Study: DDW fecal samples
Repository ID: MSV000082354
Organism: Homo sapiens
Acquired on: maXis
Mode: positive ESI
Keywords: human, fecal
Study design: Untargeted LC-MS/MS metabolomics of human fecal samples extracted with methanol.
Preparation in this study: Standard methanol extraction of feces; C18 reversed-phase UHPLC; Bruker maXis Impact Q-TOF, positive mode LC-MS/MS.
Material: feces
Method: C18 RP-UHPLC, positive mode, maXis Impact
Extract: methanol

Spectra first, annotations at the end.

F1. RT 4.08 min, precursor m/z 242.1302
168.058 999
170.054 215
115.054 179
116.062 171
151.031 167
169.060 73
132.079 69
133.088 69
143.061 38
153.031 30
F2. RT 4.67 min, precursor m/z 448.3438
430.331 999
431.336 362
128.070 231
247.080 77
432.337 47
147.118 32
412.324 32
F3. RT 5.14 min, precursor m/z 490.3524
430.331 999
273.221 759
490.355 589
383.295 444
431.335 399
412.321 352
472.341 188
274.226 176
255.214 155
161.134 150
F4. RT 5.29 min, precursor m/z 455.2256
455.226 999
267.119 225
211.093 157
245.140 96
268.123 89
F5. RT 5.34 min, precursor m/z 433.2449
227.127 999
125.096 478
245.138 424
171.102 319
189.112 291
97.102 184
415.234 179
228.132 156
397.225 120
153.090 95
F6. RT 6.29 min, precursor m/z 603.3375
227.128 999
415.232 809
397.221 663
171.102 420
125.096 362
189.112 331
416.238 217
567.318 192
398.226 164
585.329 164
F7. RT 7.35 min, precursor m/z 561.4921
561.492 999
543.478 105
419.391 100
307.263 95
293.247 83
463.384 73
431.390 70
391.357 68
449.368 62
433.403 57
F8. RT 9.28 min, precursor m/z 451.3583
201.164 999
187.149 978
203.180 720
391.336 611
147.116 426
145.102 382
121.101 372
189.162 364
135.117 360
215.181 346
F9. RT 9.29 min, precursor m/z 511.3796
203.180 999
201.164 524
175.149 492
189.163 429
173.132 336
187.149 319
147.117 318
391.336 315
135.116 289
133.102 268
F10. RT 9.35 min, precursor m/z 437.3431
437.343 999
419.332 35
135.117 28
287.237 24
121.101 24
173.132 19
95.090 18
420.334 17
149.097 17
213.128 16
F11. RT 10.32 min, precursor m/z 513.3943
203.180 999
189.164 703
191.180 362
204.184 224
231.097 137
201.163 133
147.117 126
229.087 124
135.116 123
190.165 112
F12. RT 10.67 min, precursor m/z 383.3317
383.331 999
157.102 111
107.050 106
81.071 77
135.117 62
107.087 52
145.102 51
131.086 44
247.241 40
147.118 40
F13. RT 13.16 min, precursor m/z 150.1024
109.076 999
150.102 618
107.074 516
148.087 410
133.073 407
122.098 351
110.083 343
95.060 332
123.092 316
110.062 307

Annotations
F1 (242.1302): threo-Dihydrobupropion, CC(NC(C)(C)C)C(O)c1cccc(Cl)c1; C13H20ClNO, [M+H]+. No standard was run.
Peaks:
168.058 C9H11ClN+ (loss of C4H10O)
116.062 C9H8+•
115.054 C9H7+
Candidates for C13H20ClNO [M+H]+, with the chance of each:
threo-Dihydrobupropion, CC(NC(C)(C)C)C(O)c1cccc(Cl)c1 (91%)
other (9%)
F2 (448.3438): The ion is C27H46NO4+. Likely class: Steroids and steroid derivatives.
Peaks:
430.331 C27H44NO3+ (loss of H2O)
128.070 C6H10NO2+
F3 (490.3524): Likely formula C29H47NO5 ([M+H]+, ion C29H48NO5+). (p = 0.94).
Peaks:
490.355 C29H48NO5+ (precursor)
472.341 C29H46NO4+ (loss of H2O)
430.331 C27H44NO3+ (loss of C2H4O2)
412.321 C27H42NO2+ (loss of C2H6O3)
383.295 C26H39O2+
273.221 C19H29O+
Candidates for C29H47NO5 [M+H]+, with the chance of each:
CC(=O)OC1CC(CO)CNC12OC1CC3C4CCC5CC(O)CCC5(C)C4CCC3(C)C1C2C (in silico) (15%)
CC(=O)OC1CCC2(C)C(CCC3C2CCC2(C)C3CC3OC4(NCC(CO)CC4O)C(C)C32)C1 (in silico) (3%)
other (82%)
F4 (455.2256): Ion formula probably C21H36NaO9+.
Peaks:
455.226 C21H36NaO9+ (precursor)
267.119 C12H20NaO5+
245.140 C12H21O5+
211.093 C9H16NaO4+
F5 (433.2449): Ion formula probably C21H37O9+.
Peaks:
415.234 C21H35O8+ (loss of H2O)
245.138 C12H21O5+
227.127 C12H19O4+
189.112 C9H17O4+
171.102 C9H15O3+
153.090 C9H13O2+
125.096 C8H13O+
97.102 C7H13+
F6 (603.3375): Ion formula probably C30H51O12+.
Peaks:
585.329 C30H49O11+ (loss of H2O)
567.318 C30H47O10+ (loss of 2 H2O)
415.232 C21H35O8+
397.221 C21H33O7+
227.128 C12H19O4+
189.112 C9H17O4+
171.102 C9H15O3+
125.096 C8H13O+
F7 (561.4921): The ion is C36H65O4+.
Peaks:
561.492 C36H65O4+ (precursor)
543.478 C36H63O3+ (loss of H2O)
433.403 C29H53O2+
431.390 C29H51O2+
419.391 C28H51O2+
391.357 C26H47O2+
307.263 C20H35O2+
293.247 C19H33O2+
F8 (451.3583): The ion is C31H47O2+. (p = 1.00).
Peaks:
391.336 C29H43+ (loss of C2H4O2)
215.181 C16H23+
203.180 C15H23+
201.164 C15H21+
187.149 C14H19+
145.102 C11H13+
135.117 C10H15+
121.101 C9H13+
F9 (511.3796): The ion is C33H51O4+.
Peaks:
391.336 C29H43+
203.180 C15H23+
201.164 C15H21+
189.163 C14H21+
187.149 C14H19+
175.149 C13H19+
173.132 C13H17+
147.117 C11H15+
135.116 C10H15+
F10 (437.3431): The ion is C30H45O2+.
Peaks:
437.343 C30H45O2+ (precursor)
419.332 C30H43O+ (loss of H2O)
287.237 C20H31O+
213.128 C15H17O+
173.132 C13H17+
149.097 C10H13O+
135.117 C10H15+
121.101 C9H13+
Candidates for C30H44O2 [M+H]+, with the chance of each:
CC1CCC2(C)CCC3(C)C(=CC(=O)C4C5(C)C=CC(=O)C(C)(C)C5CCC43C)C2C1C (in silico) (7%)
CC1(C)CCC2(C)CCC3(C)C(=CC(=O)C4C5(C)C=CC(=O)C(C)(C)C5CCC43C)C2C1 (in silico) (7%)
CC1(C)CCC2(C)CCC3(C)C(C(=O)C=C4C5(C)C=CC(=O)C(C)(C)C5CCC43C)C2C1 (3%)
other (83%)
F11 (513.3943): The ion is C33H53O4+. Likely class: Prenol lipids.
Peaks:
229.087 C14H13O3+
203.180 C15H23+
201.163 C15H21+
191.180 C14H23+
189.164 C14H21+
147.117 C11H15+
135.116 C10H15+
F12 (383.3317): The ion is C27H43O+. (p = 1.00).
Peaks:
383.331 C27H43O+ (precursor)
247.241 C18H31+
157.102 C12H13+
145.102 C11H13+
135.117 C10H15+
131.086 C10H11+
107.087 C8H11+
107.050 C7H7O+
81.071 C6H9+
Candidates, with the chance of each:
CC(C)CCCC(C)C1CCC2C3=CC=C4CC(O)C=CC4(C)C3CCC21C as [M+H]+ (14%)
3,5-cholestadien-7-one, CC(C)CCCC(C)C1CCC2C3C(=O)C=C4C=CCCC4(C)C3CCC12C as [M+H]+ (11%)
alfacalcidol, C=C1C(=CC=C2CCCC3(C)C2CCC3C(C)CCCC(C)C)CC(O)CC1O as [M+H-H2O]+ (7%)
CC(C)CCCC(C)C1CCC2C3CC(=O)C4=CC=CCC4(C)C3CCC12C as [M+H]+ (4%)
other (64%)
F13 (150.1024): The ion is C8H12N3+.
Peaks:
150.102 C8H12N3+ (precursor)
123.092 C7H11N2+ (loss of HCN)
109.076 C6H9N2+ (loss of C2H3N)
107.074 C7H9N+•
95.060 C5H7N2+ (loss of C3H5N)
